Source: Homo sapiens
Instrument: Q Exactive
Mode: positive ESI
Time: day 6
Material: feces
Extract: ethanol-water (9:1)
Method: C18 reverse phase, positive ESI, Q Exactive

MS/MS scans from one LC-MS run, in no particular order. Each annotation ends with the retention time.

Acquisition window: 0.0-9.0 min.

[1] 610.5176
ion 57.0704: 26 C4H9+
ion 59.0497: 17 C3H7O+
ion 59.0609: 9
ion 71.0859: 31 C5H11+
ion 85.1012: 17 C6H13+
ion 89.0598: 100
ion 90.0632: 18
ion 133.0858: 44
ion 177.1127: 8
ion 282.2787: 9 C18H36NO+
ion 283.1751: 6
ion 284.1771: 6
ion 310.3104: 20 C20H40NO+
ion 610.5165: 99 C38H69NNaO3+ (precursor)
Annotation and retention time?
[M+Na]+ of Cer 38:4;O2, C38H69NO3. Another ion of the same compound would help confirm this. Retention time: 6.6 min.

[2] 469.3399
ion 57.0704: 6 C4H9+
ion 71.0858: 6 C5H11+
ion 81.0702: 8 C6H9+
ion 89.0599: 9
ion 95.0856: 10 C7H11+
ion 109.1012: 8 C8H13+
ion 121.1014: 8 C9H13+
ion 135.1167: 5 C10H15+
ion 146.0601: 10 C9H8NO+
ion 147.1166: 7 C11H15+
ion 159.0917: 38 C10H11N2+
ion 188.0706: 100 C11H10NO2+
ion 189.0740: 10
ion 205.0973: 42 C11H13N2O2+
Identity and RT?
C29H45N2O3+; most likely C29H44N2O3 as [M+H]+. No structure assigned. Retention time: 5.1 min.

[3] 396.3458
ion 57.0704: 6 C4H9+
ion 69.0703: 8 C5H9+
ion 71.0860: 6 C5H11+
ion 81.0701: 11 C6H9+
ion 83.0857: 6 C6H11+
ion 86.0966: 100 C5H12N+
ion 87.0998: 4
ion 95.0856: 9 C7H11+
ion 109.1012: 7 C8H13+
ion 132.1020: 72 C6H14NO2+
ion 133.1030: 4
ion 145.1014: 6 C11H13+
ion 147.1169: 5 C11H15+
ion 159.1170: 8 C12H15+
Identity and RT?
C24H46NO3+; most likely C24H45NO3 as [M+H]+. No structure assigned. Retention time: 5.3 min.

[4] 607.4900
ion 57.0704: 46 C4H9+
ion 67.0547: 31 C5H7+
ion 69.0704: 36 C5H9+
ion 71.0860: 31 C5H11+
ion 81.0701: 62 C6H9+
ion 83.0857: 29 C6H11+
ion 87.0441: 30 C4H7O2+
ion 93.0700: 28 C7H9+
ion 95.0859: 47 C7H11+
ion 109.1016: 39 C8H13+
ion 151.1121: 37 C10H15O+
ion 161.1329: 32 C12H17+
ion 277.2157: 100 C18H29O2+
ion 313.2740: 97 C19H37O3+
Annotation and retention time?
Tentative composition C37H67O6+. Retention time: 6.3 min.

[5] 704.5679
ion 59.0496: 39 C3H7O+
ion 60.0449: 28 C2H6NO+
ion 81.0701: 17 C6H9+
ion 95.0855: 15 C7H11+
ion 97.1013: 14 C7H13+
ion 109.1013: 14 C8H13+
ion 184.0730: 28 C9H12O4+•
ion 252.2685: 14 C17H34N+
ion 258.2423: 14 C15H32NO2+
ion 266.2849: 27 C18H36N+
ion 284.2950: 25 C18H38NO+
ion 524.5041: 100 C33H66NO3+
ion 525.5091: 41
ion 542.5160: 28 C33H68NO4+
What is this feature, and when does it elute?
[M+H]+ of HexCer 33:0;O3, C39H77NO9. Retention time: 6.0 min.

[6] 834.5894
ion 60.0450: 3
ion 82.0653: 4
ion 89.0598: 4
ion 224.2377: 6 C15H30N+
ion 236.2374: 63 C16H30N+
ion 237.2409: 9
ion 252.2681: 9 C17H34N+
ion 254.2477: 6 C16H32NO+
ion 264.2683: 100 C18H34N+
ion 265.2716: 17
ion 282.2788: 11 C18H36NO+
ion 474.4684: 9 C32H60NO+
ion 492.4776: 31 C32H62NO2+
ion 493.4805: 10
Annotation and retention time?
C44H84NO13+; most likely C44H83NO13 as [M+H]+. No structure assigned. Class: Sphingolipids. Retention time: 5.6 min.

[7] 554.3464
ion 57.0704: 40 C4H9+
ion 71.0859: 39 C5H11+
ion 73.0287: 20 C3H5O2+
ion 85.1013: 27 C6H13+
ion 88.0394: 78 C3H6NO2+
ion 89.0598: 52 C4H9O2+
ion 95.0855: 15 C7H11+
ion 98.9842: 15 H4O4P+
ion 103.0391: 19 C4H7O3+
ion 106.0499: 43 C3H8NO3+
ion 133.0859: 28 C6H13O3+
ion 155.0104: 47 C3H8O5P+
ion 369.3364: 100 C23H45O3+
ion 370.3398: 25
Which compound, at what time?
[M+H]+ of LPS 20:0, C26H52NO9P. Retention time: 5.0 min.

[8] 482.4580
ion 69.0702: 3
ion 81.0699: 3
ion 82.0653: 8 C5H8N+
ion 95.0855: 4
ion 224.2376: 7 C15H30N+
ion 236.2373: 70 C16H30N+
ion 237.2405: 11
ion 252.2684: 9 C17H34N+
ion 254.2474: 7 C16H32NO+
ion 264.2682: 100 C18H34N+
ion 265.2716: 18
ion 282.2783: 10 C18H36NO+
ion 464.4474: 7 C30H58NO2+ (loss of H2O)
ion 465.4464: 3
What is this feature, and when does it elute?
Lipid: Cer 30:1;O2 (C30H59NO3, [M+H]+). Only the total of carbons and double bonds is known. Retention time: 6.0 min.

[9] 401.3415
ion 69.0702: 5 C5H9+
ion 81.0701: 18 C6H9+
ion 83.0857: 5 C6H11+
ion 95.0856: 18 C7H11+
ion 107.0856: 5 C8H11+
ion 109.1012: 9 C8H13+
ion 121.1011: 4 C9H13+
ion 135.1168: 5 C10H15+
ion 157.1014: 5 C12H13+
ion 159.1169: 5 C12H15+
ion 175.1118: 10 C12H15O+
ion 365.3201: 6 C27H41+ (loss of 2 H2O)
ion 383.3313: 11 C27H43O+ (loss of H2O)
ion 401.3416: 100 C27H45O2+ (precursor)
Identity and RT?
Level 2: 7-Oxocholesterol | C27H44O2 | [M+H]+ | CC(C)CCCC(C)C1CCC2C3C(=O)C=C4CC(O)CCC4(C)C3CCC12C. Retention time: 5.6 min.

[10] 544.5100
ion 81.0701: 4
ion 82.0653: 4 C5H8N+
ion 95.0855: 3
ion 252.2690: 9 C17H34N+
ion 262.2526: 5 C18H32N+
ion 264.2683: 100 C18H34N+
ion 265.2714: 18
ion 282.2789: 11 C18H36NO+
Which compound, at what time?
Cer 18:1;O2/18:2, C36H67NO3, [M+H-H2O]+; ceramide by its class-specific fragments. Retention time: 6.5 min.

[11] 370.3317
ion 57.0705: 8 C4H9+
ion 71.0859: 5 C5H11+
ion 81.0700: 7 C6H9+
ion 86.0965: 100 C5H12N+
ion 87.0999: 5
ion 89.0598: 13
ion 91.0576: 8
ion 95.0857: 9 C7H11+
ion 109.1010: 9 C8H13+
ion 132.1019: 73 C6H14NO2+
ion 133.0858: 7
ion 285.0085: 5
ion 324.3255: 5 C21H42NO+ (loss of CH2O2)
ion 335.2945: 5 C22H39O2+ (loss of H2O + NH3)
Identity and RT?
C22H44NO3+; most likely C22H43NO3 as [M+H]+. No structure assigned. Class: Carboxylic acids and derivatives. Retention time: 5.2 min.
Ranked candidates for C22H43NO3 [M+H]+: Leu-C16:0, CCCCCCCCCCCCCCCC(=O)NC(CC(C)C)C(=O)O, p=0.30; N-Palmitoyl isoleucine, CCCCCCCCCCCCCCCC(=O)NC(C(=O)O)C(C)CC, p=0.09; something else, p=0.61

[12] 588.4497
ion 57.0704: 36 C4H9+
ion 71.0859: 31 C5H11+
ion 85.1014: 21 C6H13+
ion 87.0440: 11 C4H7O2+
ion 89.0598: 100
ion 104.1070: 15
ion 121.0648: 36 C8H9O+
ion 133.0859: 58
ion 165.0909: 20 C10H13O2+
ion 177.1121: 15
ion 209.1177: 11 C12H17O3+
ion 289.2523: 14 C20H33O+
ion 333.2780: 20
ion 403.2327: 13 C20H35O8+
Identity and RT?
Composition C32H62NO8+; not identified further. Retention time: 5.0 min.

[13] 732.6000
ion 59.0497: 25 C3H7O+
ion 60.0449: 34 C2H6NO+
ion 81.0700: 17 C6H9+
ion 95.0855: 22 C7H11+
ion 109.1011: 10 C8H13+
ion 117.0910: 9 C6H13O2+
ion 184.0738: 25 C9H12O4+•
ion 266.2841: 43 C18H36N+
ion 267.2884: 8
ion 284.2942: 60 C18H38NO+
ion 286.2732: 10 C17H36NO2+
ion 552.5365: 100 C35H70NO3+
ion 553.5400: 44
ion 570.5445: 26 C35H72NO4+
What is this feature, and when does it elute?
[M+H]+ of HexCer 35:0;O3, C41H81NO9. Retention time: 6.4 min.

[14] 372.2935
ion 57.0704: 11 C4H9+
ion 67.0546: 10 C5H7+
ion 69.0702: 18 C5H9+
ion 76.0218: 10 C2H6NS+
ion 81.0701: 21 C6H9+
ion 83.0857: 21 C6H11+
ion 87.0263: 17 C4H7S+
ion 89.0597: 12
ion 95.0855: 22 C7H11+
ion 97.1012: 21 C7H13+
ion 109.1013: 15 C8H13+
ion 268.2994: 35 C18H38N+
ion 326.2872: 19 C20H40NS+ (loss of CH2O2)
ion 372.2932: 100 C21H42NO2S+ (precursor)
What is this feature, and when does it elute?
C21H42NO2S+; most likely C21H41NO2S as [M+H]+. No structure assigned. Class: Carboxylic acids and derivatives. Retention time: 5.3 min.
Ranked candidates for C21H41NO2S [M+H]+: CCCCCCCCCCCCCCCCCC1NC(C(=O)O)CS1 (in silico), p=0.20; something else, p=0.80

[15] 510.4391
ion 57.0704: 27 C4H9+
ion 71.0859: 30 C5H11+
ion 73.0289: 9 C3H5O2+
ion 81.0701: 9 C6H9+
ion 85.1014: 20 C6H13+
ion 89.0598: 100
ion 104.1070: 24
ion 133.0860: 47
ion 149.0597: 7 C9H9O2+
ion 177.1122: 13
ion 283.1748: 16 C12H27O7+
ion 365.1060: 8
ion 407.3285: 8
ion 493.4084: 8 C27H57O7+ (loss of NH3)
Which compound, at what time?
Composition C27H60NO7+; not identified further. Class: Organooxygen compounds. Retention time: 5.3 min.

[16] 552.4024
ion 57.0704: 2
ion 59.0497: 4
ion 60.0813: 5 C3H10N+
ion 86.0965: 17 C5H12N+
ion 89.0598: 2
ion 104.1070: 89 C5H14NO+
ion 105.1102: 4
ion 124.9998: 6 C2H6O4P+
ion 184.0734: 100 C5H15NO4P+
ion 185.0773: 4
ion 534.3913: 5 C28H57NO6P+ (loss of H2O)
ion 552.4025: 12 C28H59NO7P+ (precursor)
Identity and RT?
Level 3: LPC 20:0 | C28H58NO7P | [M+H]+. Retention time: 4.9 min.

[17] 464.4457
ion 57.0704: 8 C4H9+
ion 81.0700: 8 C6H9+
ion 82.0654: 5 C5H8N+
ion 95.0855: 5 C7H11+
ion 137.0599: 13 C8H9O2+
ion 179.0702: 13
ion 236.2372: 58 C16H30N+
ion 237.2412: 5
ion 252.2681: 11 C17H34N+
ion 254.2484: 5 C16H32NO+
ion 264.2682: 100 C18H34N+
ion 265.2715: 15
ion 282.2786: 10 C18H36NO+
ion 464.4431: 5 C30H58NO2+ (precursor)
Which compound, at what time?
Cer 30:1;O2, C30H59NO3, [M+H-H2O]+; ceramide by its class-specific fragments. Retention time: 6.0 min.

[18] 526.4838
ion 56.0500: 5 C3H6N+
ion 82.0654: 6 C5H8N+
ion 95.0857: 7 C7H11+
ion 121.1011: 6 C9H13+
ion 224.2374: 25 C15H30N+
ion 236.2372: 100 C16H30N+
ion 237.2412: 15
ion 252.2686: 16 C17H34N+
ion 254.2478: 11 C16H32NO+
ion 264.2682: 69 C18H34N+
ion 265.2715: 12
ion 282.2789: 6 C18H36NO+
ion 478.4606: 5 C31H60NO2+ (loss of CH4O2)
ion 490.4630: 10 C32H60NO2+ (loss of 2 H2O)
Identity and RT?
Composition C32H64NO4+; not identified further. Retention time: 6.2 min.

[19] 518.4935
ion 81.0701: 3
ion 82.0653: 5 C5H8N+
ion 95.0858: 2
ion 236.2375: 4 C16H30N+
ion 250.2530: 11 C17H32N+
ion 256.2635: 2
ion 262.2529: 100 C18H32N+
ion 263.2563: 17
ion 264.2684: 7 C18H34N+
ion 280.2633: 11 C18H34NO+
ion 281.2660: 2
ion 518.4934: 3 C34H64NO2+ (precursor)
What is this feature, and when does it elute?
Composition C34H64NO2+; not identified further. Class: Sphingolipids. Retention time: 6.5 min.

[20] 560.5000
ion 60.0449: 2
ion 67.0547: 2
ion 81.0700: 8 C6H9+
ion 82.0652: 5 C5H8N+
ion 93.0699: 3
ion 95.0854: 8 C7H11+
ion 109.1014: 6 C8H13+
ion 119.0856: 2
ion 236.2375: 14 C16H30N+
ion 250.2531: 7 C17H32N+
ion 262.2527: 100 C18H32N+
ion 263.2568: 19
ion 280.2624: 11 C18H34NO+
ion 542.4920: 3
What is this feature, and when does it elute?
C36H66NO3+; most likely C36H65NO3 as [M+H]+. No structure assigned. Retention time: 6.1 min.

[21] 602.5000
ion 57.0704: 29 C4H9+
ion 60.0449: 89 C2H6NO+
ion 81.0701: 42 C6H9+
ion 83.0856: 30 C6H11+
ion 95.0852: 23 C7H11+
ion 111.0806: 35 C7H11O+
ion 137.0598: 36 C8H9O2+
ion 142.0864: 30 C7H12NO2+
ion 154.0863: 100 C8H12NO2+
ion 172.0970: 66 C8H14NO3+
ion 540.4553: 20
ion 566.4778: 16 C34H64NO5+ (loss of 2 H2O)
ion 584.4903: 70 C34H66NO6+ (loss of H2O)
ion 585.4911: 29
Identity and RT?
Tentative composition C34H68NO7+. Retention time: 5.9 min.

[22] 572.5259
ion 60.0449: 100 C2H6NO+
ion 81.0700: 11 C6H9+
ion 86.0602: 13 C4H8NO+
ion 252.2684: 11 C17H34N+
ion 264.2685: 41 C18H34N+
ion 265.2487: 13
ion 282.2789: 80 C18H36NO+
ion 283.2825: 15
ion 300.2894: 25 C18H38NO2+
ion 411.3624: 29
ion 412.3658: 13
ion 536.5052: 12 C34H66NO3+ (loss of 2 H2O)
ion 554.5143: 42 C34H68NO4+ (loss of H2O)
ion 555.5197: 21
Identity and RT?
Composition C34H70NO5+; not identified further. Class: Sphingolipids. Retention time: 6.4 min.

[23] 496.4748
ion 81.0701: 5 C6H9+
ion 82.0653: 5 C5H8N+
ion 95.0857: 4
ion 177.1276: 3
ion 236.2375: 15 C16H30N+
ion 238.2529: 10 C16H32N+
ion 250.2529: 100 C17H32N+
ion 251.2562: 18
ion 264.2687: 10 C18H34N+
ion 268.2631: 10 C17H34NO+
ion 269.2670: 2
ion 478.4612: 6 C31H60NO2+ (loss of H2O)
What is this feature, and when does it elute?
C31H62NO3+; most likely C31H61NO3 as [M+H]+. No structure assigned. Class: Sphingolipids. Retention time: 6.2 min.

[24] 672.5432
ion 57.0705: 5 C4H9+
ion 59.0496: 13 C3H7O+
ion 71.0859: 5 C5H11+
ion 81.0701: 14 C6H9+
ion 87.0440: 19 C4H7O2+
ion 95.0854: 12 C7H11+
ion 109.1012: 9 C8H13+
ion 227.1286: 9 C12H19O4+
ion 236.2376: 45 C16H30N+
ion 252.2695: 8 C17H34N+
ion 264.2683: 100 C18H34N+
ion 265.2716: 14
ion 282.2781: 9 C18H36NO+
ion 492.4775: 10 C32H62NO2+
What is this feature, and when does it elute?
hexosylceramide; HexCer 32:1;O2; C38H73NO8; [M+H]+. Only the total of carbons and double bonds is known. Retention time: 5.8 min.

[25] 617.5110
ion 67.0546: 74 C5H7+
ion 69.0703: 45 C5H9+
ion 81.0701: 100 C6H9+
ion 93.0699: 45 C7H9+
ion 95.0856: 90 C7H11+
ion 107.0855: 46 C8H11+
ion 109.1014: 47 C8H13+
ion 121.1010: 55 C9H13+
ion 135.1169: 50 C10H15+
ion 261.2209: 52 C18H29O+
ion 335.2578: 48 C21H35O3+
ion 339.2899: 76 C21H39O3+
ion 411.3618: 58
ion 617.5181: 45 C39H69O5+ (precursor)
Annotation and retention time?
Level 3: related to DG 36:6, with +H4 (+4.0313 Da). Ion C39H69O5+, neutral C39H68O5. The link is tentative. Retention time: 6.2 min.

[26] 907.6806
ion 252.2691: 11 C17H34N+
ion 264.2683: 100 C18H34N+
ion 265.2709: 15
ion 282.2791: 12 C18H36NO+
ion 502.4996: 3
ion 520.5097: 20 C34H66NO2+
ion 521.5161: 8
Identity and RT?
C48H95N2O13+; most likely C48H91NO13 as [M+NH4]+. No structure assigned. Class: Sphingolipids. Retention time: 6.0 min.

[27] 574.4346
ion 57.0704: 41 C4H9+
ion 71.0858: 45 C5H11+
ion 81.0700: 45 C6H9+
ion 95.0856: 48 C7H11+
ion 109.1011: 46 C8H13+
ion 163.1116: 43 C11H15O+
ion 181.1224: 40 C11H17O2+
ion 191.1068: 38 C12H15O2+
ion 227.1273: 50 C12H19O4+
ion 251.0547: 31
ion 283.1532: 100 C15H23O5+
ion 301.1639: 29 C15H25O6+
ion 313.2729: 81 C19H37O3+
ion 539.3923: 58 C31H55O7+ (loss of H2O + NH3)
What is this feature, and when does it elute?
C31H60NO8+; most likely C31H56O8 as [M+NH4]+. No structure assigned. Retention time: 5.3 min.

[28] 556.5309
ion 60.0449: 42 C2H6NO+
ion 67.0547: 16 C5H7+
ion 69.0703: 18 C5H9+
ion 81.0700: 32 C6H9+
ion 83.0858: 16 C6H11+
ion 87.0443: 25 C4H7O2+
ion 95.0855: 27 C7H11+
ion 97.1016: 18 C7H13+
ion 109.1013: 16 C8H13+
ion 266.2842: 48 C18H36N+
ion 272.2575: 20 C16H34NO2+
ion 284.2945: 58 C18H38NO+
ion 538.5199: 100 C34H68NO3+ (loss of H2O)
ion 539.5233: 45
What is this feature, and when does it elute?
Composition C34H70NO4+; not identified further. Retention time: 6.3 min.

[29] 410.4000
ion 57.0704: 10 C4H9+
ion 62.0605: 100 C2H8NO+
ion 67.0546: 4 C5H7+
ion 69.0703: 6 C5H9+
ion 81.0702: 9 C6H9+
ion 83.0858: 5 C6H11+
ion 95.0856: 6 C7H11+
ion 97.1013: 5 C7H13+
ion 109.1011: 3
ion 111.1170: 3
ion 156.1379: 3
ion 392.3908: 4 C26H50NO+ (loss of H2O)
ion 393.3760: 2
ion 410.3986: 18 C26H52NO2+ (precursor)
What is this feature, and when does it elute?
Fragments are those of a N-acylethanolamine. Mass fits NAE 24:1, C26H51NO2, as [M+H]+. Retention time: 5.9 min.
